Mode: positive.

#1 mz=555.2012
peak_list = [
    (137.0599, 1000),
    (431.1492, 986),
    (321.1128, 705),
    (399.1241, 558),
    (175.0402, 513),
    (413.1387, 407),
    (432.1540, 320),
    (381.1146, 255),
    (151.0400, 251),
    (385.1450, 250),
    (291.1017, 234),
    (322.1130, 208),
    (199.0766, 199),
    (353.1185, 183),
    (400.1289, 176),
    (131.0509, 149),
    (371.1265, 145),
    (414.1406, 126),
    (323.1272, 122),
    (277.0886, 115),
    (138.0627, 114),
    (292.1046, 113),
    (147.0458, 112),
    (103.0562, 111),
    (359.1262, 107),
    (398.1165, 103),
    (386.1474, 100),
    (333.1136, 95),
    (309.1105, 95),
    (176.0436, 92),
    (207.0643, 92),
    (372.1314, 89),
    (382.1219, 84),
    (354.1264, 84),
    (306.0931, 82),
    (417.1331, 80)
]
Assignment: Ion C33H31O8+, likely [M+H]+ of C33H30O8; structure open. RT 202 s.
Assigned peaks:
  137.0599 C8H9O2+
  147.0458 C9H7O2+
  151.0400 C8H7O3+
  175.0402 C10H7O3+
  199.0766 C13H11O2+
  321.1128 C20H17O4+
  333.1136 C21H17O4+
  353.1185 C24H17O3+
  381.1146 C25H17O4+ loss of C8H14O4
  385.1450 C25H21O4+ loss of C8H10O4
  398.1165 C25H18O5+•
  399.1241 C25H19O5+ loss of C8H12O3

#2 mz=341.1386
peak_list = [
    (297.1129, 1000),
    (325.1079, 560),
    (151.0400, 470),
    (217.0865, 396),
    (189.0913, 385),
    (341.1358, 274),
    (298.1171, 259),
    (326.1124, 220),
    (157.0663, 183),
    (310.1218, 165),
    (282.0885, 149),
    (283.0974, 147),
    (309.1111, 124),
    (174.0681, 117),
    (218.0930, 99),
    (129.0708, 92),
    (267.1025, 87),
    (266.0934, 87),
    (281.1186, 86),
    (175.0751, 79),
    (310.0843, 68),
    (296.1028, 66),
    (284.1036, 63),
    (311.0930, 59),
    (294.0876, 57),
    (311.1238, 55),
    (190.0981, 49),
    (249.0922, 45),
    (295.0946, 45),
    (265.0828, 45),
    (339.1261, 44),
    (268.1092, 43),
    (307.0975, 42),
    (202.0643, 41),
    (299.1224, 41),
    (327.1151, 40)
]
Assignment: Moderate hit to alpha-guaiaconic acid, COc1cc(-c2oc(-c3ccc(O)c(OC)c3)c(C)c2C)ccc1O; C20H20O5 as [M+H]+. The formula is firmer than the structure. (Benzenoids > Phenols). RT 245 s.
Assigned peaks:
  151.0400 C8H7O3+ loss of C12H14O2
  174.0681 C11H10O2+•
  189.0913 C12H13O2+ loss of C8H8O3
  267.1025 C17H15O3+ loss of C3H6O2
  297.1129 C18H17O4+ loss of C2H4O
  307.0975 C19H15O4+ loss of CH6O
  310.1218 C19H18O4+•
  325.1079 C19H17O5+ loss of CH4

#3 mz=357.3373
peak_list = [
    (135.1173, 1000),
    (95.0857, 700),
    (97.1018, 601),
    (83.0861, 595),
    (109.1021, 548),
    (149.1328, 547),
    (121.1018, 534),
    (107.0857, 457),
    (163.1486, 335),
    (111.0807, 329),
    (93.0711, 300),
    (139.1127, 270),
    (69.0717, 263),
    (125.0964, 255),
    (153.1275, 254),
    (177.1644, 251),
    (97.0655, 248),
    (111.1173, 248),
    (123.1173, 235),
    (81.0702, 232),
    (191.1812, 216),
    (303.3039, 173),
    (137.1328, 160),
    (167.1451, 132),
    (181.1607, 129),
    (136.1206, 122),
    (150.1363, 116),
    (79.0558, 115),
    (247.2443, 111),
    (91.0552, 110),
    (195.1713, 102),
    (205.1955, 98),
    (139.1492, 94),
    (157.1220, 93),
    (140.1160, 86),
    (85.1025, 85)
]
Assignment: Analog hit: Methyl 12-hydroxyoctadecanoate | CCCCCCC(O)CCCCCCCCCCC(=O)OC | [M+H]+ | delta +42.0470 | +C3H6. 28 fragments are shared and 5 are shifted. Likely C22H44O3, observed as [M+H]+. Most simply C3H6 more (longer chain), position undetermined. The scaffold is a hypothesis. RT 419 s.
Assigned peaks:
  81.0702 C6H9+
  83.0861 C6H11+
  85.1025 C6H13+
  93.0711 C7H9+
  95.0857 C7H11+
  97.0655 C6H9O+
  97.1018 C7H13+
  107.0857 C8H11+
  109.1021 C8H13+
  111.0807 C7H11O+
  111.1173 C8H15+
  121.1018 C9H13+
  123.1173 C9H15+
  125.0964 C8H13O+
  135.1173 C10H15+
  137.1328 C10H17+
  139.1127 C9H15O+
  139.1492 C10H19+
  149.1328 C11H17+
  153.1275 C10H17O+
  163.1486 C12H19+ loss of C10H26O3
  177.1644 C13H21+ loss of C9H24O3
  191.1812 C14H23+ loss of C8H22O3

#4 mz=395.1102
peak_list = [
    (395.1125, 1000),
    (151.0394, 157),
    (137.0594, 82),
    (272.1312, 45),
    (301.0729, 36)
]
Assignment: The ion is C20H20NaO7+. RT 189 s.
Assigned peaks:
  151.0394 C8H7O3+
  301.0729 C16H13O6+ loss of C4H7NaO
  395.1125 C20H20NaO7+ (precursor)

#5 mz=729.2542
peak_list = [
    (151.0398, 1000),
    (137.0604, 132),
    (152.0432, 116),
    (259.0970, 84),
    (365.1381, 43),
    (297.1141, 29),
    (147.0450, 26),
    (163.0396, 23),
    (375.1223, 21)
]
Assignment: The ion is C40H41O13+. RT 205 s.
Assigned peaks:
  137.0604 C8H9O2+
  151.0398 C8H7O3+
  259.0970 C15H15O4+

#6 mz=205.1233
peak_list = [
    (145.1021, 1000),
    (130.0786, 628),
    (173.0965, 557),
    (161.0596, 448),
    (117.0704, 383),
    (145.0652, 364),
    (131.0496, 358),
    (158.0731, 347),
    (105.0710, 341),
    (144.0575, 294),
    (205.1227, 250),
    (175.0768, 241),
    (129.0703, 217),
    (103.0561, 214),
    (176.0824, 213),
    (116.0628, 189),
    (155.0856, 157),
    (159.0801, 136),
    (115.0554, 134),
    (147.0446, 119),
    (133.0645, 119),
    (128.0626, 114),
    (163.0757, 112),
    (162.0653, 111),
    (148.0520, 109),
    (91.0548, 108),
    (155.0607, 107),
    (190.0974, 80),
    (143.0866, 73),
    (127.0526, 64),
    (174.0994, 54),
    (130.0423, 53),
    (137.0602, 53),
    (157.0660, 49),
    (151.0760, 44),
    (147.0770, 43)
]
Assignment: The ion is C13H17O2+. RT 253 s.
Assigned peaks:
  91.0548 C7H7+ loss of C6H10O2
  105.0710 C8H9+ loss of C5H8O2
  115.0554 C9H7+ loss of C4H10O2
  116.0628 C9H8+•
  117.0704 C9H9+ loss of C4H8O2
  128.0626 C10H8+•
  129.0703 C10H9+ loss of C3H8O2
  130.0786 C10H10+•
  131.0496 C9H7O+ loss of C4H10O
  137.0602 C8H9O2+ loss of C5H8
  143.0866 C11H11+ loss of C2H6O2
  144.0575 C10H8O+•
  145.0652 C10H9O+ loss of C3H8O
  145.1021 C11H13+ loss of C2H4O2
  147.0446 C9H7O2+ loss of C4H10
  148.0520 C9H8O2+•
  151.0760 C9H11O2+ loss of C4H6
  155.0856 C12H11+ loss of CH6O2
  157.0660 C11H9O+ loss of C2H8O
  158.0731 C11H10O+•
  161.0596 C10H9O2+ loss of C3H8
  163.0757 C10H11O2+ loss of C3H6
  173.0965 C12H13O+ loss of CH4O
  175.0768 C11H11O2+ loss of C2H6
  205.1227 C13H17O2+ (precursor)

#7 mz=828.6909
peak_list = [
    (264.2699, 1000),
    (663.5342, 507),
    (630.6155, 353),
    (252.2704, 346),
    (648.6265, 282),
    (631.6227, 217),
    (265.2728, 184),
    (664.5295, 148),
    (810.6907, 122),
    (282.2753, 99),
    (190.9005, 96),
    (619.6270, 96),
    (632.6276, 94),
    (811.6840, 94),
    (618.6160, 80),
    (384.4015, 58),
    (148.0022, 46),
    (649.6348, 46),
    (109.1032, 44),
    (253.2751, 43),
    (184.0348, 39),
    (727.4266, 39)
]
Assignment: Ion C48H94NO9+, likely [M+H]+ of C48H93NO9; structure open. RT 513 s.
Structure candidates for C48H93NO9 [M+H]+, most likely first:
  CCCCCCCCCCCCCC=CC(O)C(COC1OC(CO)C(O)C(O)C1O)NC(=O)OCCCCCCCCCCCCCCCCCCCCCCC (7%)
  other (93%)
Assigned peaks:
  252.2704 C17H34N+
  264.2699 C18H34N+
  630.6155 C46H78+•
  631.6227 C46H79+ loss of C2H15NO9
  648.6265 C46H80O+•

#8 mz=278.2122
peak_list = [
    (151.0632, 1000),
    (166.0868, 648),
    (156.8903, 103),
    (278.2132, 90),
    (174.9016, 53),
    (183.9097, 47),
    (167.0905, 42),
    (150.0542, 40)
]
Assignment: 2-Ethylhexyl 4-(dimethylamino)benzoate, CCCCC(CC)COC(=O)c1ccc(N(C)C)cc1; C17H27NO2, [M+H]+. No standard was run. Likely class: Benzene and substituted derivatives. RT 384 s.
Structure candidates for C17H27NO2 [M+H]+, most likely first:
  2-Ethylhexyl 4-(dimethylamino)benzoate, CCCCC(CC)COC(=O)c1ccc(N(C)C)cc1 (90%)
  other (10%)
Assigned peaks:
  151.0632 C8H9NO2+•
  166.0868 C9H12NO2+ loss of C8H16
  278.2132 C17H28NO2+ (precursor)

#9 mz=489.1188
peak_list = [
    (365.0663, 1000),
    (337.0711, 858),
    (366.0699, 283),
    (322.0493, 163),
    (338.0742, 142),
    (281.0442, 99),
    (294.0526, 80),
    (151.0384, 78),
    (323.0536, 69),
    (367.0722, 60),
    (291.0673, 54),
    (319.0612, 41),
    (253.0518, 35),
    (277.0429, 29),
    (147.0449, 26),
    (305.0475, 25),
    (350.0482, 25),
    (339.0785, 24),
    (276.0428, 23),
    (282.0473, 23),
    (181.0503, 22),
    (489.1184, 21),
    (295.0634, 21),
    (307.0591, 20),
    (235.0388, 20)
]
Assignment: Ion C27H21O9+, likely [M+H]+ of C27H20O9; structure open. RT 194 s.
Assigned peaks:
  291.0673 C18H11O4+ loss of C9H10O5
  319.0612 C19H11O5+ loss of C8H10O4
  322.0493 C18H10O6+•
  337.0711 C19H13O6+ loss of C8H8O3
  365.0663 C20H13O7+ loss of C7H8O2
  489.1184 C27H21O9+ (precursor)

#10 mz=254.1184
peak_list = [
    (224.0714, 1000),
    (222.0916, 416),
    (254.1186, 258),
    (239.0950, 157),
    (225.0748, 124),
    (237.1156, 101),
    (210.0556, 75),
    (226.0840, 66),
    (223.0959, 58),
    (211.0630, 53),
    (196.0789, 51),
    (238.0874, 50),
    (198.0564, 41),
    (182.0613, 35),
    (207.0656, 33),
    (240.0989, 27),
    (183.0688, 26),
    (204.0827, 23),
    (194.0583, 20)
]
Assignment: Ion C16H16NO2+, likely [M+H]+ of C16H15NO2; structure open. RT 212 s.
Structure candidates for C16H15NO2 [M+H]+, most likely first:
  5,10-dimethoxy-4-methylbenzo[g]quinoline, COc1c2ccccc2c(OC)c2c(C)ccnc12 (8%)
  7-methoxy-9,9-dimethylacridin-2-one, COc1ccc2c(c1)C(C)(C)C1=CC(=O)C=CC1=N2 (4%)
  other (88%)
Assigned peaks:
  198.0564 C12H8NO2+ loss of C4H8
  210.0556 C13H8NO2+ loss of C3H8
  222.0916 C15H12NO+ loss of CH4O
  224.0714 C14H10NO2+ loss of C2H6
  237.1156 C16H15NO+•
  238.0874 C15H12NO2+ loss of CH4
  239.0950 C15H13NO2+•
  254.1186 C16H16NO2+ (precursor)

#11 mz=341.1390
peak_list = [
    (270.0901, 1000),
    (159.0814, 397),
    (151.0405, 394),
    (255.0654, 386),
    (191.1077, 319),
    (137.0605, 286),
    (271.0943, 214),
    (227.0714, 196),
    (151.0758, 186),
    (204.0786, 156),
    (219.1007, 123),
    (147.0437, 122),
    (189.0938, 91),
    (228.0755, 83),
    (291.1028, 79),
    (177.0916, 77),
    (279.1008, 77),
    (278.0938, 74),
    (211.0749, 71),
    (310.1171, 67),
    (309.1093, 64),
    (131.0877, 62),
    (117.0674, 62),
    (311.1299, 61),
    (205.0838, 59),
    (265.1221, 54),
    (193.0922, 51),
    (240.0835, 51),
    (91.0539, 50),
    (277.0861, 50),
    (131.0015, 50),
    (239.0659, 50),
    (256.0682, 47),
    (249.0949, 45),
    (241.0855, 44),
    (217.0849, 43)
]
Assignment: The ion is C20H21O5+. RT 180 s.
Structure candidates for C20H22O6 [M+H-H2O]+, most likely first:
  pinoresinol, COc1cc(C2OCC3C(c4ccc(O)c(OC)c4)OCC23)ccc1O (13%)
  other (87%)
Assigned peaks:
  91.0539 C7H7+
  137.0605 C8H9O2+
  151.0405 C8H7O3+ loss of C12H14O2
  151.0758 C9H11O2+ loss of C11H10O3
  159.0814 C11H11O+ loss of C9H10O4
  177.0916 C11H13O2+ loss of C9H8O3
  191.1077 C12H15O2+ loss of C8H6O3
  204.0786 C12H12O3+•
  227.0714 C14H11O3+ loss of C6H10O2
  255.0654 C15H11O4+ loss of C5H10O
  270.0901 C16H14O4+•
  291.1028 C19H15O3+ loss of CH6O2
  311.1299 C19H19O4+ loss of CH2O

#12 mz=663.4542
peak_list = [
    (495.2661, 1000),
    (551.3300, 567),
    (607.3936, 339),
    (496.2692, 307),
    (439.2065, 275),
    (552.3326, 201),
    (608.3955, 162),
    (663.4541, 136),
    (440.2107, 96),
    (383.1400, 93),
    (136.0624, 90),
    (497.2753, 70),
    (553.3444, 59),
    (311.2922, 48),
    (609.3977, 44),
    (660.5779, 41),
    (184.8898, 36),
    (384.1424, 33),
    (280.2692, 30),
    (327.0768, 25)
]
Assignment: [M+H]+, C42H63O4P, CC(C)(C)c1ccc(OP(=O)(Oc2ccc(C(C)(C)C)cc2C(C)(C)C)Oc2ccc(C(C)(C)C)cc2C(C)(C)C)c(C(C)(C)C)c1, Tris(2,4-di-tert-butylphenyl)phosphate [level 2] Regioisomers cannot be ruled out by MS2. Compound class: Organic acids and derivatives / Organic phosphoric acids and derivatives. RT 470 s.
Assigned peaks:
  439.2065 C26H32O4P+
  551.3300 C34H48O4P+ loss of C8H16
  607.3936 C38H56O4P+ loss of C4H8
  663.4541 C42H64O4P+ (precursor)

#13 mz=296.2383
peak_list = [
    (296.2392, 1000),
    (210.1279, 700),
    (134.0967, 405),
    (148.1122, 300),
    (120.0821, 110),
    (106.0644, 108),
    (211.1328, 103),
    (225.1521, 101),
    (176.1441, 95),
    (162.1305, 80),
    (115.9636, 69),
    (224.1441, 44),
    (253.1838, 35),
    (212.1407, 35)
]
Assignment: Ion C21H30N+, likely [M+H]+ of C21H29N; structure open. RT 436 s.
Assigned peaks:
  120.0821 C8H10N+ loss of C13H20
  134.0967 C9H12N+ loss of C12H18
  148.1122 C10H14N+ loss of C11H16
  176.1441 C12H18N+ loss of C9H12
  210.1279 C15H16N+ loss of C6H14
  224.1441 C16H18N+ loss of C5H12
  225.1521 C16H19N+•
  296.2392 C21H30N+ (precursor)

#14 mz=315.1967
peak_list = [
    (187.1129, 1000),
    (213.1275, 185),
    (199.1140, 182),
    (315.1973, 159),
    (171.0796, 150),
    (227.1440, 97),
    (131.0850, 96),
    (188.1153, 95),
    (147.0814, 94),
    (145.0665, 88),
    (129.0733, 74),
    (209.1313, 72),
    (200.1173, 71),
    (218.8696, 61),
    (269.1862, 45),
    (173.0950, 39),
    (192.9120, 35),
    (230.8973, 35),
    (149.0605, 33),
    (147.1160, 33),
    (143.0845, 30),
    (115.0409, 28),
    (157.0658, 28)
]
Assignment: 1,4a-dimethyl-9-oxo-7-propan-2-yl-3,4,10,10a-tetrahydro-2H-phenanthrene-1-carboxylic acid, C20H26O3, [M+H]+, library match (level 2). SMILES CC(C)c1ccc2c(c1)C(=O)CC1C(C)(C(=O)O)CCCC21C Regioisomers cannot be ruled out by MS2. Class: Lipids and lipid-like molecules / Prenol lipids. RT 276 s.
Assigned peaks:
  145.0665 C10H9O+ loss of C10H18O2
  147.0814 C10H11O+ loss of C10H16O2
  157.0658 C11H9O+ loss of C9H18O2
  187.1129 C13H15O+ loss of C7H12O2
  227.1440 C16H19O+ loss of C4H8O2
  315.1973 C20H27O3+ (precursor)

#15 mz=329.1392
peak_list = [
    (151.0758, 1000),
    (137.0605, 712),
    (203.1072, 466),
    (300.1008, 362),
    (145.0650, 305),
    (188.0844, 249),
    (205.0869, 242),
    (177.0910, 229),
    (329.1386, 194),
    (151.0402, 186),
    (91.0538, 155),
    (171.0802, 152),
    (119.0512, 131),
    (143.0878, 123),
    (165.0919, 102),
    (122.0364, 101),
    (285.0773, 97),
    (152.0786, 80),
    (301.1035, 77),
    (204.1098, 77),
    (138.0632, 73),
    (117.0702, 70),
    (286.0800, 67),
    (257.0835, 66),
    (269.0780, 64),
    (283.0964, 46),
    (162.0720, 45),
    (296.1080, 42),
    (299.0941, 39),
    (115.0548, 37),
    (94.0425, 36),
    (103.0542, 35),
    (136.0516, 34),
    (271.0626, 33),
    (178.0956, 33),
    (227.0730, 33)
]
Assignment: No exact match. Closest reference: 1-(4-hydroxy-3-methoxyphenyl)-6-methoxy-2,3-dimethyl-3,4-dihydro-1H-naphthalene-2,7-diol, COc1cc(C2c3cc(O)c(OC)cc3CC(C)C2(C)O)ccc1O ([M+H-H2O]+ 327.1591), shifted by +1.9793 (+O -CH2). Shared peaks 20, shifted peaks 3. Ion formula C19H21O5+. The link is tentative. RT 192 s.
Assigned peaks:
  91.0538 C7H7+
  115.0548 C9H7+
  122.0364 C7H6O2+•
  137.0605 C8H9O2+ loss of C11H12O3
  145.0650 C10H9O+ loss of C9H12O4
  151.0758 C9H11O2+ loss of C10H10O3
  165.0919 C10H13O2+ loss of C9H8O3
  188.0844 C12H12O2+•
  203.1072 C13H15O2+ loss of C6H6O3
  205.0869 C12H13O3+ loss of C7H8O2
  271.0626 C15H11O5+ loss of C4H10
  285.0773 C16H13O5+ loss of C3H8
  329.1386 C19H21O5+ (precursor)

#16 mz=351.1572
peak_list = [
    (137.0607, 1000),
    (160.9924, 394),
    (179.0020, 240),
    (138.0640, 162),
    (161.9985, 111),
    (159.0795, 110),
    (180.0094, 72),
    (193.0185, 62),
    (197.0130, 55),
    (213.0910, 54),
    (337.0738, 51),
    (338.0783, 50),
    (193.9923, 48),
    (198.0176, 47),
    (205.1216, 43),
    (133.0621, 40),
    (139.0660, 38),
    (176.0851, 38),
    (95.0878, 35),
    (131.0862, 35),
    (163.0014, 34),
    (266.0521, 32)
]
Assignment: Ion C20H24NaO4+, likely [M+Na]+ of C20H24O4; structure open. RT 250 s.
Structure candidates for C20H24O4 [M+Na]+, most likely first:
  Guaiacin, COc1cc(C2c3cc(O)c(OC)cc3CC(C)C2C)ccc1O (16%)
  Dihydrodehydrodiisoeugenol, CCCc1cc(OC)c2c(c1)C(C)C(c1ccc(O)c(OC)c1)O2 (5%)
  other (79%)
Assigned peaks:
  133.0621 C7H10NaO+
  137.0607 C8H9O2+
  159.0795 C9H12NaO+ loss of C11H12O3
  205.1216 C11H18NaO2+ loss of C9H6O2

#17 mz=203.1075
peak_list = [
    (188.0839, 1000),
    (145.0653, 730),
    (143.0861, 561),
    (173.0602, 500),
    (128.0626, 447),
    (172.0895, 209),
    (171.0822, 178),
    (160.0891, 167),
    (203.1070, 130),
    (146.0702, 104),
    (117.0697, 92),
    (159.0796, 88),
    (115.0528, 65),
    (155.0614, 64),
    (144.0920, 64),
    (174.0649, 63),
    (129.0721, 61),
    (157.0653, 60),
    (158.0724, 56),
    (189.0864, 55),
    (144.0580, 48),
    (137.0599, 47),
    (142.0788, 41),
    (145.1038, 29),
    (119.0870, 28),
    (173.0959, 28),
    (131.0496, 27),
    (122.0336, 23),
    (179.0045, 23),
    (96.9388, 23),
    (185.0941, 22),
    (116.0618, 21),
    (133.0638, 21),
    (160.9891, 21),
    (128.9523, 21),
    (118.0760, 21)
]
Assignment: The ion is C13H15O2+. Likely class: Naphthalenes. RT 222 s.
Assigned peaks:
  117.0697 C9H9+ loss of C4H6O2
  128.0626 C10H8+•
  137.0599 C8H9O2+ loss of C5H6
  143.0861 C11H11+ loss of C2H4O2
  145.0653 C10H9O+ loss of C3H6O
  157.0653 C11H9O+ loss of C2H6O
  160.0891 C11H12O+•
  171.0822 C12H11O+ loss of CH4O
  172.0895 C12H12O+•
  173.0602 C11H9O2+ loss of C2H6
  188.0839 C12H12O2+•
  203.1070 C13H15O2+ (precursor)

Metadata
Sample metadata: blank injection
